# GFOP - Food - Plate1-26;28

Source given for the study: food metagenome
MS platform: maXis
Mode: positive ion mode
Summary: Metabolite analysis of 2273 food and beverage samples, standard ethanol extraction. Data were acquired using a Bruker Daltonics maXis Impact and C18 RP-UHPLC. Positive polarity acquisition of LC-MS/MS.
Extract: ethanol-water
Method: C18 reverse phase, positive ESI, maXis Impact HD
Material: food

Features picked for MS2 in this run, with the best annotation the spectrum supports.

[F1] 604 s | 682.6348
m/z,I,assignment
245.2267,8,C18H29+
262.2541,52,C18H32N+
263.2398,15,
280.2644,63,C18H34NO+
281.2672,10,
298.2747,38,C18H36NO2+
299.2780,9,
316.2821,7,
384.3841,12,C24H50NO2+
628.6010,5,
646.6141,23,C42H80NO3+ loss of 2 H2O
647.6215,10,
664.6253,100,C42H82NO4+ loss of H2O
665.6295,47,
666.6314,8,
682.6357,19,C42H84NO5+ (precursor)
Result: C42H84NO5+; most likely C42H83NO5 as [M+H]+. No structure assigned. Class: Sphingolipids. (p = 0.99)

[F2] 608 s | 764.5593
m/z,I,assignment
108.0835,4,
117.0917,6,C6H13O2+
175.1327,8,C9H19O3+
184.0738,100,C5H15NO4P+
185.0758,12,
195.0021,13,
575.5046,10,C37H67O4+
704.6201,9,
762.6097,6,
Result: Lipid: PC O-36:6 (C44H78NO7P, [M+H]+). Sum composition; the individual chains are not resolved.

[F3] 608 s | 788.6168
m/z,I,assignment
184.0732,100,C5H15NO4P+
185.0759,7,
786.5395,14,
787.0410,14,
788.6168,9,C44H87NO8P+ (precursor)
Result: Fragments are those of a phosphatidylcholine. Mass fits PC 36:1, C44H86NO8P, as [M+H]+. Sum composition; the individual chains are not resolved.

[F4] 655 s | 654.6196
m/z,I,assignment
121.0648,100,C8H9O+
122.0659,7,
126.0558,8,
138.0922,40,
139.0970,9,
359.3137,4,
376.2706,4,
376.3214,52,C24H42NO2+
377.3293,14,C24H43NO2+•
518.5451,5,
654.6193,100,C44H80NO2+ (precursor)
Result: Formula only (level 4): ion C44H80NO2+; adduct uncertain.
